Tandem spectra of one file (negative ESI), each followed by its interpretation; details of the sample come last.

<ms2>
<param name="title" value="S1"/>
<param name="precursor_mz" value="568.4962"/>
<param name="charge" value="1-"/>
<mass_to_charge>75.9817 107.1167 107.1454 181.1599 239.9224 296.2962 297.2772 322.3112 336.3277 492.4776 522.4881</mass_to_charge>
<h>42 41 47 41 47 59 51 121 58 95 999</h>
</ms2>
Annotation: Assigned ions: 522.4881 C33H64NO3-, 492.4776 C32H62NO2-, 336.3277 C22H42NO-, 322.3112 C21H40NO-, 296.2962 C19H38NO-, 181.1599 C12H21O-. Ion formula C34H66NO5-; adduct and structure open. (p = 1.00). Retention time: 11.1 min. Collision energy 30.

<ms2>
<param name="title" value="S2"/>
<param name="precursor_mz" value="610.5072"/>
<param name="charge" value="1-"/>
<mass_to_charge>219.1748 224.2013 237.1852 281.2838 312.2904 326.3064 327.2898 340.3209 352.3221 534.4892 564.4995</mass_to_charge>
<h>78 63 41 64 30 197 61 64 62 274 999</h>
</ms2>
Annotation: Fragment formulas: 564.4995 C35H66NO4-, 534.4892 C34H64NO3-, 326.3064 C20H40NO2-. Ion formula C36H68NO6-; adduct and structure open. (p = 0.91). Retention time: 11.2 min. Collision energy 30.

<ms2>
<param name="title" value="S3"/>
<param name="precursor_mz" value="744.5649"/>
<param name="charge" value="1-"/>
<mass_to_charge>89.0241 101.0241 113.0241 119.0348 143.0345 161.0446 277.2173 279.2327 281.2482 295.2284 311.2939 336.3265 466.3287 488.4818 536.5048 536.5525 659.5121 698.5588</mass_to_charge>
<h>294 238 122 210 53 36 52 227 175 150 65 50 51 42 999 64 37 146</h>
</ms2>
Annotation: Peaks explained: 536.5048 C34H66NO3-, 279.2327 C18H31O2-, 101.0241 C4H5O3-, 89.0241 C3H5O3-. Ion formula C41H78NO10-; adduct and structure open. (p = 1.00). Retention time: 10.8 min. Collision energy 30.

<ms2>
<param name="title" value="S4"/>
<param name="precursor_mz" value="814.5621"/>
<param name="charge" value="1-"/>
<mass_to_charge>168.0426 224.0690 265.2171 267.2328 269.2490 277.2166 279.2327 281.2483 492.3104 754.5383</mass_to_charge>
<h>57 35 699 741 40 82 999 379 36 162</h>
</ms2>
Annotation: Fragment formulas: 754.5383 C42H77NO8P-, 281.2483 C18H33O2-, 279.2327 C18H31O2-, 277.2166 C18H29O2-, 267.2328 C17H31O2-, 265.2171 C17H29O2-. phosphatidylcholine; PC 35:3; C43H80NO8P; [M+HCOO]-. Retention time: 10.9 min. Collision energy 30.

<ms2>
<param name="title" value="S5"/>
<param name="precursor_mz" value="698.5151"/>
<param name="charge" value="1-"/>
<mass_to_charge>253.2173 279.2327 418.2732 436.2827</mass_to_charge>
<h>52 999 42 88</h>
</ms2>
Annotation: Assigned ions: 436.2827 C21H43NO6P-, 418.2732 C21H41NO5P-, 279.2327 C18H31O2-, 253.2173 C16H29O2-. Ion C39H73NO7P-, likely [M-H]- of C39H74NO7P; structure open. (p = 0.99). Retention time: 11.3 min. Collision energy 30.

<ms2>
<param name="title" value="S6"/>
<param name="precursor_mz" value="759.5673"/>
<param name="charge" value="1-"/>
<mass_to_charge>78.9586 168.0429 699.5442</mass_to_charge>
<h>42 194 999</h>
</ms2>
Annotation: Fragments are those of a sphingomyelin. Mass fits SM 35:2;O2, C40H79N2O6P, as [M+HCOO]-. Sum composition; the individual chains are not resolved. Retention time: 11.2 min. Collision energy 30.

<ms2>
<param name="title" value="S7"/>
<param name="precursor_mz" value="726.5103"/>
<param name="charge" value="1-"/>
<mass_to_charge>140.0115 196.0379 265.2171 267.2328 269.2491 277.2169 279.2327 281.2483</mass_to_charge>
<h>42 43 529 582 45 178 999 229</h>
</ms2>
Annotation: Main product ions: 281.2483 C18H33O2-, 279.2327 C18H31O2-, 267.2328 C17H31O2-, 265.2171 C17H29O2-. [M-H]- of PE 35:3, C40H74NO8P (rule-based lipid annotation). Only the total of carbons and double bonds is known. Retention time: 10.7 min. Collision energy 30.

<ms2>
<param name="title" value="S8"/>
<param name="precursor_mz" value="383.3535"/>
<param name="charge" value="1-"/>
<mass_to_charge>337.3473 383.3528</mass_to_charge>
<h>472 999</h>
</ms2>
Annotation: Ion formula C24H47O3-; adduct and structure open. (p = 0.99). Retention time: 10.7 min. Collision energy 30.

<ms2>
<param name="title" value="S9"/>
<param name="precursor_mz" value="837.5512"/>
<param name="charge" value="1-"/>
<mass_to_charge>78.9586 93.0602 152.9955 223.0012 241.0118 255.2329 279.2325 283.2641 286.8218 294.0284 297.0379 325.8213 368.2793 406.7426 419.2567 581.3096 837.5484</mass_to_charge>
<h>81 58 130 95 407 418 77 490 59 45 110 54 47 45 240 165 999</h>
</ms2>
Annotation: Fragment formulas: 283.2641 C18H35O2-, 255.2329 C16H31O2-. Lipid: PI 16:0_18:0 (C43H83O13P, [M-H]-). Retention time: 11.1 min. Collision energy 30.

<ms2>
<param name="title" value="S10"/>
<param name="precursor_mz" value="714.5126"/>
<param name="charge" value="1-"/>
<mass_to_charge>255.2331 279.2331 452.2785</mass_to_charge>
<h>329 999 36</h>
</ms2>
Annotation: Assigned ions: 279.2331 C18H31O2-, 255.2331 C16H31O2-. Level 3: PE 16:0_18:2 | C39H74NO8P | [M-H]-. Retention time: 11.0 min. Collision energy 30.

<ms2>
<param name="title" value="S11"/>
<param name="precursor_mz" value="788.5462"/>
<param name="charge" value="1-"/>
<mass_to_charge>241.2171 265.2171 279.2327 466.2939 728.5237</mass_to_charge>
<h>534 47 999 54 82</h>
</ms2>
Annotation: Peaks explained: 728.5237 C40H75NO8P-, 466.2939 C22H45NO7P-, 279.2327 C18H31O2-, 265.2171 C17H29O2-, 241.2171 C15H29O2-. [M+HCOO]- of PC 15:0_18:2, C41H78NO8P (rule-based lipid annotation). Retention time: 10.7 min. Collision energy 30.

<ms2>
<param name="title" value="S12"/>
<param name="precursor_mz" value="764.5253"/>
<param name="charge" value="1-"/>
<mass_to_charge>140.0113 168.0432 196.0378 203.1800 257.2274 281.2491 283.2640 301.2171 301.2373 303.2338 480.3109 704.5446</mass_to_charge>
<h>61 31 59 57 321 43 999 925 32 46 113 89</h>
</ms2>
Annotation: Fragment formulas: 301.2171 C20H29O2-, 283.2640 C18H35O2-, 257.2274 C19H29-. PE 18:0_20:5, C43H76NO8P, [M-H]-; phosphatidylethanolamine by its class-specific fragments. Retention time: 11.0 min. Collision energy 30.

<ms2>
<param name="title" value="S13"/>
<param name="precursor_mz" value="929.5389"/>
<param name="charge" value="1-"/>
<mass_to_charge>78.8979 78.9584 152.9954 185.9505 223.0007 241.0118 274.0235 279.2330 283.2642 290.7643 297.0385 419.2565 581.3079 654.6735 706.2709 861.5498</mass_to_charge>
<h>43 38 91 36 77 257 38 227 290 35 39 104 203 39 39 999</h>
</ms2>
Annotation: Lipid PI 36:2 (C45H83O13P, [M-H+HCOONa]-); chains and positions are not fixed. This ion alone may not settle the call. (p = 0.91). Retention time: 10.7 min. Collision energy 30.

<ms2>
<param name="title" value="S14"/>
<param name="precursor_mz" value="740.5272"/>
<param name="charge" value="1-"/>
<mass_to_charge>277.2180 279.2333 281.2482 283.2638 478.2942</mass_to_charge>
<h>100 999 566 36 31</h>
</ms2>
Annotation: Fragment formulas: 281.2482 C18H33O2-, 279.2333 C18H31O2-, 277.2180 C18H29O2-. Lipid: PE 18:1_18:2 (C41H76NO8P, [M-H]-). Retention time: 11.1 min. Collision energy 30.

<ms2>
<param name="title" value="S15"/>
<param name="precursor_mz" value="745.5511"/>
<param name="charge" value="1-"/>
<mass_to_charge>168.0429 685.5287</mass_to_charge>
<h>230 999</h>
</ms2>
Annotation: Main product ions: 685.5287 C38H74N2O6P-, 168.0429 C4H11NO4P-. Lipid SM 34:2;O2 (C39H77N2O6P, [M+HCOO]-); chains and positions are not fixed. (p = 0.95). Retention time: 10.6 min. Collision energy 30.

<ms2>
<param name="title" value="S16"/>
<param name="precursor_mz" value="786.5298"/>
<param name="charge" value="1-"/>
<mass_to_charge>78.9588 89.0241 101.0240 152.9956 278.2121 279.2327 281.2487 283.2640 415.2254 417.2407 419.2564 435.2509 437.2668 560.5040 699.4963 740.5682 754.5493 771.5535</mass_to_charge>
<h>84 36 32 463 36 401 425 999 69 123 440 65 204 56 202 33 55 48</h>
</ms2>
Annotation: Main product ions: 283.2640 C18H35O2-, 281.2487 C18H33O2-, 279.2327 C18H31O2-, 152.9956 C3H6O5P-. Level 3: PS 36:2 | C42H78NO10P | [M-H]-. Retention time: 10.9 min. Collision energy 30.

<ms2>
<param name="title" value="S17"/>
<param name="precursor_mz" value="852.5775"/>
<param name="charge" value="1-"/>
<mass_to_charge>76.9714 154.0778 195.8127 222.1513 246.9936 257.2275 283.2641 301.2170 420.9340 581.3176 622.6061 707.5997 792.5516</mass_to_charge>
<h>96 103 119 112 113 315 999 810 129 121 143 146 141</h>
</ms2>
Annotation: Main product ions: 792.5516 C45H79NO8P-, 301.2170 C20H29O2-, 283.2641 C18H35O2-, 257.2275 C19H29-. Fragments are those of a phosphatidylcholine. Mass fits PC 18:0_20:5, C46H82NO8P, as [M+HCOO]-. Retention time: 11.3 min. Collision energy 30.

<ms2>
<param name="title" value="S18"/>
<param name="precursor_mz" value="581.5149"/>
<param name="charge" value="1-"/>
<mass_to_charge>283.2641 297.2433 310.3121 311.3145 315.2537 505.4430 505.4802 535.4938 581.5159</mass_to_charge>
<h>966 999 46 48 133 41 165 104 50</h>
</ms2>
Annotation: Fragment formulas: 315.2537 C18H35O4-, 297.2433 C18H33O3-, 283.2641 C18H35O2-. Ion formula C36H69O5-; adduct and structure open. (p = 0.99). Retention time: 11.4 min. Collision energy 30.

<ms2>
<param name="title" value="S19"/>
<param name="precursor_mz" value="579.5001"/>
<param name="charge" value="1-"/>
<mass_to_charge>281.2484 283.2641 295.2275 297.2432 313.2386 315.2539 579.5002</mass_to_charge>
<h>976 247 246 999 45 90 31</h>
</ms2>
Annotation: Main product ions: 297.2432 C18H33O3-, 295.2275 C18H31O3-, 283.2641 C18H35O2-, 281.2484 C18H33O2-. Best ion formula, uncertain: C36H67O5-. Likely class: Fatty Acyls. (p = 0.68). Retention time: 10.8 min. Collision energy 30.

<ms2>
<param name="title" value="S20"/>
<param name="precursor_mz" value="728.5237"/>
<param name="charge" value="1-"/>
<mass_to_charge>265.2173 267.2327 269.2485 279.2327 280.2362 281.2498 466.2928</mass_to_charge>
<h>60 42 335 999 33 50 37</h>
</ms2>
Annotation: Peaks explained: 281.2498 C18H33O2-, 279.2327 C18H31O2-, 269.2485 C17H33O2-, 265.2173 C17H29O2-. phosphatidylethanolamine; PE 17:0_18:2; C40H76NO8P; [M-H]-. Double-bond positions are not determined. Retention time: 11.4 min. Collision energy 30.

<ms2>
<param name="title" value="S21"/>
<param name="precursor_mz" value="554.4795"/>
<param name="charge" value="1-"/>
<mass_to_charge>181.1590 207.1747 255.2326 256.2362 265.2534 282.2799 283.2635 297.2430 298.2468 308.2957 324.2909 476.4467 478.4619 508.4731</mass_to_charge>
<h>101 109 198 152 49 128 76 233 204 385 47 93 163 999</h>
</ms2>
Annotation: Peaks explained: 508.4731 C32H62NO3-, 308.2957 C20H38NO-. Ion formula C33H64NO5-; adduct and structure open. (p = 1.00). Retention time: 10.9 min. Collision energy 30.

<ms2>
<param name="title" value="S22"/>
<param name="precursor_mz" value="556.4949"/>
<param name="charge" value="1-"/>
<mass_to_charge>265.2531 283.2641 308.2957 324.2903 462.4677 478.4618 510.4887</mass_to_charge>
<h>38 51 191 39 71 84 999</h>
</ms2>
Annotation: Assigned ions: 510.4887 C32H64NO3-, 478.4618 C31H60NO2-, 462.4677 C31H60NO-, 308.2957 C20H38NO-, 283.2641 C18H35O2-. Ion formula C33H66NO5-; adduct and structure open. (p = 0.99). Retention time: 11.0 min. Collision energy 30.

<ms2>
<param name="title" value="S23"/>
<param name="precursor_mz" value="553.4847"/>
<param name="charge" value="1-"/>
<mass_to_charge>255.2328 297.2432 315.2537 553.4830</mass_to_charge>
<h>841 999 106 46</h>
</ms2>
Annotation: Fragment formulas: 315.2537 C18H35O4-, 297.2432 C18H33O3-, 255.2328 C16H31O2-. Ion formula C34H65O5-; adduct and structure open. Likely class: Fatty Acyls. (p = 0.98). Retention time: 10.7 min. Collision energy 30.

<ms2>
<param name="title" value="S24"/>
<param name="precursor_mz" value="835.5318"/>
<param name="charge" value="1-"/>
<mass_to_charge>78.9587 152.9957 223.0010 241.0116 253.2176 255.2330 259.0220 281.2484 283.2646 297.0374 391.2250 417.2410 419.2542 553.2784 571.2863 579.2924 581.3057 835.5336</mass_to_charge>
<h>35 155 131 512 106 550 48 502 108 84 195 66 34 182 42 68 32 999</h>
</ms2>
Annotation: Fragment formulas: 255.2330 C16H31O2-, 241.0116 C6H10O8P-. Fragments are those of a phosphatidylinositol. Mass fits PI 16:0_18:1, C43H81O13P, as [M-H]-. Chain lengths come from the fragments; sn-positions and double-bond positions are open. Retention time: 10.5 min. Collision energy 30.

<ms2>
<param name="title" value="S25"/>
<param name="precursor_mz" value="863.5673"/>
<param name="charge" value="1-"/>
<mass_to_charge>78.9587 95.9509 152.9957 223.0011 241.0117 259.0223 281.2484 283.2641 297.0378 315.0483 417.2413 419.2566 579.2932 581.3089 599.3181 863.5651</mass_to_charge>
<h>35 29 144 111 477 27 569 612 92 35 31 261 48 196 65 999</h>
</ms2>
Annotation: Main product ions: 581.3089 C27H50O11P-, 283.2641 C18H35O2-, 281.2484 C18H33O2-, 241.0117 C6H10O8P-, 223.0011 C6H8O7P-, 152.9957 C3H6O5P-. phosphatidylinositol; PI 18:0_18:1; C45H85O13P; [M-H]-. Retention time: 11.1 min. Collision energy 30.

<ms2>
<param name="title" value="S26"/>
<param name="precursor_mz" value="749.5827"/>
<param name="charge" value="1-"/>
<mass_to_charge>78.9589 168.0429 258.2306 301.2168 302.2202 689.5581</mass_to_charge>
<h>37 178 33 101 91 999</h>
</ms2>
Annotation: Fragment formulas: 689.5581 C38H78N2O6P-, 301.2168 C20H29O2-, 168.0429 C4H11NO4P-. SM 34:0;O2, C39H81N2O6P, [M+HCOO]-; sphingomyelin by its class-specific fragments. Sum composition; the individual chains are not resolved. Retention time: 11.4 min. Collision energy 30.

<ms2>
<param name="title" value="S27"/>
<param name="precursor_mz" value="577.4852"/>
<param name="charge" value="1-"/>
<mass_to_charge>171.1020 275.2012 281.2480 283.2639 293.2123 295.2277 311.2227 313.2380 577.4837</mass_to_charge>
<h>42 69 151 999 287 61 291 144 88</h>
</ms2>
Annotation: Peaks explained: 311.2227 C18H31O4-, 293.2123 C18H29O3-, 283.2639 C18H35O2-, 281.2480 C18H33O2-. Formula only (level 4): ion C36H65O5-; adduct uncertain. Retention time: 11.3 min. Collision energy 30.

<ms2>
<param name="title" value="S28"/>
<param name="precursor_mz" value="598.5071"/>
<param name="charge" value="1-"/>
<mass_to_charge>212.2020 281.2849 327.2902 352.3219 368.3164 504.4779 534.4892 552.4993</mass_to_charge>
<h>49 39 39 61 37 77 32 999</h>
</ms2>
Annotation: Assigned ions: 552.4993 C34H66NO4-, 504.4779 C33H62NO2-, 352.3219 C22H42NO2-, 212.2020 C13H26NO-. Ion formula C35H68NO6-; adduct and structure open. (p = 0.98). Retention time: 11.1 min. Collision energy 30.

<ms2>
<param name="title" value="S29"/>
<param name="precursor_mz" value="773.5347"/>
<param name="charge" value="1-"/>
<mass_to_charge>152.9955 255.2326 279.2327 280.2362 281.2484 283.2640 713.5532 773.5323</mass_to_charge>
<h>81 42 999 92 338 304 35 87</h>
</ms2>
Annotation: Assigned ions: 283.2640 C18H35O2-, 281.2484 C18H33O2-, 279.2327 C18H31O2-. Lipid: PG 36:2 (C42H79O10P, [M-H]-). Retention time: 10.9 min. Collision energy 30.

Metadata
Organism: Helicoverpa armigera
Mass spectrometer: Thermo Fusion Tribrid Orbitrap
Method: negative mode
Time: late response (48 h)
Material: whole larvae
Medium: artificial diet
Treatment: artificial diet (control)
This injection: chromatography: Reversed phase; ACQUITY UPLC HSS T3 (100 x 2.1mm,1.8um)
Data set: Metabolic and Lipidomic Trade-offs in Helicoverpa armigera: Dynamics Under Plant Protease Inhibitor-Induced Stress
